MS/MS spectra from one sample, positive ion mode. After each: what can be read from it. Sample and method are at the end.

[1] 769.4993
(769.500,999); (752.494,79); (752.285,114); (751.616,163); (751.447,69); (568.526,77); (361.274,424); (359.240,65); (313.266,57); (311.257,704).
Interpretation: Likely formula C42H73O10P ([M+H]+, ion C42H74O10P+). tR 4.6 min.
Fragment ions: 769.500: precursor; 752.494: C42H73O9P+•; 361.274: C23H37O3+; 359.240: C19H35O6+; 311.257: C19H35O3+

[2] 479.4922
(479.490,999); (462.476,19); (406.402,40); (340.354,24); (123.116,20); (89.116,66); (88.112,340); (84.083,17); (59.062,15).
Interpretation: Likely formula C31H62N2O ([M+H]+, ion C31H63N2O+). tR 4.7 min.
Fragment ions: 479.490: precursor; 406.402: C27H52NO+; 340.354: C22H46NO+; 123.116: C9H15+; 88.112: C5H14N+
Structure candidates for C31H62N2O [M+H]+, most likely first: 0.22 CCCCCCCCCCCCCCCCCCCCCC(=O)NC1CC(C)(C)NC(C)(C)C1 (in silico); 0.78 not listed

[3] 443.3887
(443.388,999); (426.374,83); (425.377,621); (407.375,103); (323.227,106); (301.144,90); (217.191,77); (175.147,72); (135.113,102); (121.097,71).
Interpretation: The ion is C30H51O2+. tR 4.7 min.
Fragment ions: 443.388: precursor; 425.377: C30H49O+; 175.147: C13H19+

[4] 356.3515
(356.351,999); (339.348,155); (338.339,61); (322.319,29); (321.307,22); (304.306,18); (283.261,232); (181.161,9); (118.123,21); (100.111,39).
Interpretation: The ion is C22H46NO2+. tR 4.8 min.
Fragment ions: 356.351: precursor; 338.339: C22H44NO+; 283.261: C18H35O2+; 118.123: C6H16NO+; 100.111: C6H14N+
Structure candidates for C22H45NO2 [M+H]+, most likely first: 0.10 2-(diethylamino)ethyl hexadecanoate, CCCCCCCCCCCCCCCC(=O)OCCN(CC)CC; 0.90 not listed

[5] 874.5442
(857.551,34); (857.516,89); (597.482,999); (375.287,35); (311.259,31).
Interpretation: phosphatidylinositol; PI 36:5; C45H77O13P; [M+NH4]+. tR 4.8 min.
Fragment ions: 857.516: C45H78O13P+

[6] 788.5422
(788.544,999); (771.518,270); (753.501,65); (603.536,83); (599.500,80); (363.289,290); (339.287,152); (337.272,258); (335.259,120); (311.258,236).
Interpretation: The ion is C42H79NO10P+. tR 4.9 min.
Fragment ions: 788.544: precursor; 771.518: C42H76O10P+; 753.501: C42H74O9P+; 603.536: C39H71O4+; 599.500: C39H67O4+; 363.289: C23H39O3+; 339.287: C21H39O3+; 337.272: C21H37O3+; 311.258: C19H35O3+

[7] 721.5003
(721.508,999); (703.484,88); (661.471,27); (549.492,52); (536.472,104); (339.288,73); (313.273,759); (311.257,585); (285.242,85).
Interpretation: Unassigned. tR 5.0 min.

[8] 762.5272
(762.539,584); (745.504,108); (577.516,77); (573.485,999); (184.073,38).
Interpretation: [M+NH4]+ of PG 34:3, C40H73O10P (rule-based lipid annotation). tR 5.0 min.
Fragment ions: 745.504: C40H74O10P+; 577.516: C37H69O4+; 573.485: C37H65O4+

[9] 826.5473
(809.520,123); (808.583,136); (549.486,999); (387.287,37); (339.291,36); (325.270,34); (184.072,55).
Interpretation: [M+NH4]+ of PI 32:1, C41H77O13P. tR 5.1 min.
Fragment ions: 809.520: C41H78O13P+; 549.486: C35H65O4+; 184.072: C5H15NO4P+

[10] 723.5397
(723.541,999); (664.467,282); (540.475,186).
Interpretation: Likely formula C39H77N2O6P ([M+Na]+, ion C39H77N2NaO6P+). tR 5.2 min.
Fragment ions: 723.541: precursor; 664.467: C36H68NNaO6P+

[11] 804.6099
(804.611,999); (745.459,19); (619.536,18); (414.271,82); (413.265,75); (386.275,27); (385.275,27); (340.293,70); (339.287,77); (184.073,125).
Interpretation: Unknown. tR 5.2 min.

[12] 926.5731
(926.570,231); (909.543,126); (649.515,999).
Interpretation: Lipid: PI 40:7 (C49H81O13P, [M+NH4]+). Only the total of carbons and double bonds is known. tR 5.4 min.
Fragment ions: 926.570: precursor; 909.543: C49H82O13P+

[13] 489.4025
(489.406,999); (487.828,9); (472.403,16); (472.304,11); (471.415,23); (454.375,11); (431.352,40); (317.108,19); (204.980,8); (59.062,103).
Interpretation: Unassigned. tR 5.4 min.

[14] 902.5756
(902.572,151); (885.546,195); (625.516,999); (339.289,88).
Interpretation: [M+NH4]+ of PI 38:5, C47H81O13P (rule-based lipid annotation). tR 5.4 min.
Fragment ions: 902.572: precursor; 885.546: C47H82O13P+; 339.289: C21H39O3+

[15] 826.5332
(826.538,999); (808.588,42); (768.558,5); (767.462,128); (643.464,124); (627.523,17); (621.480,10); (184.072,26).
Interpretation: Likely formula C46H78NO8P ([M+Na]+, ion C46H78NNaO8P+). tR 5.5 min.
Fragment ions: 826.538: precursor; 767.462: C43H69NaO8P+

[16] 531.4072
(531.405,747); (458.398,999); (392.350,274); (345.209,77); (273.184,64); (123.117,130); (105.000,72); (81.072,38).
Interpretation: No confident match or formula. tR 5.7 min.

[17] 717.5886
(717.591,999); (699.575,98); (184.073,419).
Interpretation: [M+H]+ of SM 35:1;O2, C40H81N2O6P. tR 5.7 min.
Fragment ions: 717.591: precursor; 699.575: C40H80N2O5P+; 184.073: C5H15NO4P+

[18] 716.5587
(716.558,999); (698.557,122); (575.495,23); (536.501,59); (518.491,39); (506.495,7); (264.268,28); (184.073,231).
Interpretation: Lipid: PC O-32:2 (C40H78NO7P, [M+H]+). tR 5.9 min.
Fragment ions: 716.558: precursor; 536.501: C34H66NO3+; 518.491: C34H64NO2+; 264.268: C18H34N+; 184.073: C5H15NO4P+

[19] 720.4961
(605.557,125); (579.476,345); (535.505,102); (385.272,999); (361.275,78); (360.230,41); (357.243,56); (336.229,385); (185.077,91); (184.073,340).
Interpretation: The ion is C41H71NO7P+. tR 5.9 min.
Fragment ions: 579.476: C39H63O3+; 535.505: C35H67O3+; 361.275: C23H37O3+; 357.243: C23H33O3+; 184.073: C5H15NO4P+

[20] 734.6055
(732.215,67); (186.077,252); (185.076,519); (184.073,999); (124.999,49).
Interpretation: [M+H]+ of PC O-33:0, C41H84NO7P (rule-based lipid annotation). tR 6.0 min.
Fragment ions: 184.073: C5H15NO4P+; 124.999: C2H6O4P+

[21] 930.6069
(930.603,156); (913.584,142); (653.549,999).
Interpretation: Likely formula C49H85O13P ([M+NH4]+, ion C49H89NO13P+). tR 6.1 min.
Fragment ions: 930.603: precursor; 913.584: C49H86O13P+

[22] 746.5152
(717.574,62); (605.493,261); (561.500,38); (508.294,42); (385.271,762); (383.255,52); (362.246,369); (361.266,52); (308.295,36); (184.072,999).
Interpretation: The ion is C43H73NO7P+. tR 6.1 min.
Fragment ions: 605.493: C41H65O3+; 184.072: C5H15NO4P+

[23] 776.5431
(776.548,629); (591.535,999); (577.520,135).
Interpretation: Fragments are those of a phosphatidylserine. Mass fits PS 35:1, C41H78NO10P, as [M+H]+. tR 6.1 min.
Fragment ions: 776.548: precursor; 591.535: C38H71O4+; 577.520: C37H69O4+

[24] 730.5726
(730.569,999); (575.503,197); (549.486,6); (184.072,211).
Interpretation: Ion formula probably C41H81NO7P+. Class: Glycerophospholipids. tR 6.3 min.
Fragment ions: 730.569: precursor; 575.503: C37H67O4+; 184.072: C5H15NO4P+

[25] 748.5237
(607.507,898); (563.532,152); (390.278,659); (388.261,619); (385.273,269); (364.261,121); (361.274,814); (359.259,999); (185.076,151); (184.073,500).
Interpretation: The ion is C43H75NO7P+. tR 6.4 min.
Fragment ions: 607.507: C41H67O3+; 385.273: C25H37O3+; 361.274: C23H37O3+; 359.259: C23H35O3+; 184.073: C5H15NO4P+

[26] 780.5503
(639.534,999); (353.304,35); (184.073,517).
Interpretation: The ion is C44H79NO8P+. tR 6.7 min.
Fragment ions: 639.534: C42H71O4+; 184.073: C5H15NO4P+

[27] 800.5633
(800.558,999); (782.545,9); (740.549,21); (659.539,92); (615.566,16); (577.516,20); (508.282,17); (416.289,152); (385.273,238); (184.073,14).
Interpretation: The ion is C47H79NO7P+. tR 6.8 min.
Fragment ions: 800.558: precursor; 659.539: C45H71O3+; 577.516: C37H69O4+; 508.282: C27H43NO6P+; 416.289: C22H43NO4P+; 184.073: C5H15NO4P+

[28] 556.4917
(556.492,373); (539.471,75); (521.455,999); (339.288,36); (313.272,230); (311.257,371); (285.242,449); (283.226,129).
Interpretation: Fragments are those of a diacylglycerol. Mass fits DG 30:1, C33H62O5, as [M+NH4]+. tR 6.9 min.
Fragment ions: 556.492: precursor; 521.455: C33H61O4+; 313.272: C19H37O3+; 311.257: C19H35O3+; 285.242: C17H33O3+; 283.226: C17H31O3+

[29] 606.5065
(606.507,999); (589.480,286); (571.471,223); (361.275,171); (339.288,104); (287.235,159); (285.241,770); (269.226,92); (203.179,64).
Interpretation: diacylglycerol; DG 14:0_20:4; C37H64O5; [M+NH4]+. tR 7.0 min.
Fragment ions: 606.507: precursor; 589.480: C37H65O5+; 571.471: C37H63O4+; 361.275: C23H37O3+; 339.288: C21H39O3+; 287.235: C20H31O+; 285.241: C17H33O3+; 269.226: C20H29+; 203.179: C15H23+

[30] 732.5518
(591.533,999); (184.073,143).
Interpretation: The ion is C40H79NO8P+. tR 7.1 min.
Fragment ions: 591.533: C38H71O4+; 184.073: C5H15NO4P+

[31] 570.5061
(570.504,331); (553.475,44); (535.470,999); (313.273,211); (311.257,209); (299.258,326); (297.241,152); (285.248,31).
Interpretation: diacylglycerol; DG 31:1; C34H64O5; [M+NH4]+. tR 7.2 min.
Fragment ions: 570.504: precursor; 535.470: C34H63O4+; 313.273: C19H37O3+; 311.257: C19H35O3+; 299.258: C18H35O3+; 297.241: C18H33O3+

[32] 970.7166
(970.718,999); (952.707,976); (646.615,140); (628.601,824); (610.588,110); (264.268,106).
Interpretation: Likely formula C54H99NO13 ([M+H]+, ion C54H100NO13+). tR 7.2 min.
Fragment ions: 970.718: precursor; 952.707: C54H98NO12+; 646.615: C42H80NO3+; 628.601: C42H78NO2+; 610.588: C42H76NO+; 264.268: C18H34N+

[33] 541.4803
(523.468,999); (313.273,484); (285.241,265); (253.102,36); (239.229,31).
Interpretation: Likely formula C33H64O5 ([M+H]+, ion C33H65O5+). tR 7.3 min.
Fragment ions: 523.468: C33H63O4+; 313.273: C19H37O3+; 285.241: C17H33O3+

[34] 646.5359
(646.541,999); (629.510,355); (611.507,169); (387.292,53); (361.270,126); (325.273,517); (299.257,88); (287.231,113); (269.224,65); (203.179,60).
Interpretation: Lipid: DG 37:5 (C40H68O5, [M+NH4]+). tR 7.3 min.
Fragment ions: 646.541: precursor; 629.510: C40H69O5+; 361.270: C23H37O3+; 325.273: C20H37O3+; 299.257: C18H35O3+; 269.224: C20H29+; 203.179: C15H23+

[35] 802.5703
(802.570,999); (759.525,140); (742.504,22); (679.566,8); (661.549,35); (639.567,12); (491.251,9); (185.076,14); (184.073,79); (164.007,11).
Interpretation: The ion is C45H82NNaO7P+. Class: Glycerophospholipids. Another ion of the same compound would help confirm this. tR 7.5 min.
Fragment ions: 802.570: precursor; 759.525: C43H77NaO7P+; 661.549: C43H74NaO3+; 491.251: C25H41NaO6P+; 164.007: C2H8NNaO4P+

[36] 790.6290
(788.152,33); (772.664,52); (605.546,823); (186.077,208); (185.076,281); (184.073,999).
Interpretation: [M+H]+ of PC 36:0, C44H88NO8P (rule-based lipid annotation). tR 7.6 min.
Fragment ions: 605.546: C39H73O4+; 184.073: C5H15NO4P+

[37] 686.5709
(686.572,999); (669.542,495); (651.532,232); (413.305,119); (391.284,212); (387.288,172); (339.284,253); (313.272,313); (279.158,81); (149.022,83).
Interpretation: DG 40:6, C43H72O5, [M+NH4]+; diacylglycerol by its class-specific fragments. Sum composition; the individual chains are not resolved. tR 7.7 min.
Fragment ions: 686.572: precursor; 669.542: C43H73O5+; 651.532: C43H71O4+; 413.305: C27H41O3+; 391.284: C24H39O4+; 387.288: C25H39O3+; 313.272: C19H37O3+; 279.158: C16H23O4+

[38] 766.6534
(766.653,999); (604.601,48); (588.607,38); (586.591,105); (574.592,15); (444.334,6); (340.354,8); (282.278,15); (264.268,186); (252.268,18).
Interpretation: The ion is C46H88NO7+. tR 7.9 min.
Fragment ions: 766.653: precursor; 604.601: C40H78NO2+; 588.607: C40H78NO+; 586.591: C40H76NO+; 574.592: C39H76NO+; 340.354: C22H46NO+; 282.278: C18H36NO+; 264.268: C18H34N+; 252.268: C17H34N+

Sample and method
Species: Mus musculus
Study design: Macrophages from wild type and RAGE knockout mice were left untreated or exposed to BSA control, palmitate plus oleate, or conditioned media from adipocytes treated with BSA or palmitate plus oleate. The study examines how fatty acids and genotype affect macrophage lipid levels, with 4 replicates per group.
This injection: treatment: adipocyte conditioned medium, palmitate + oleate; material: macrophages; genotype: RAGE knockout; method: QTOF positive mode
Dataset: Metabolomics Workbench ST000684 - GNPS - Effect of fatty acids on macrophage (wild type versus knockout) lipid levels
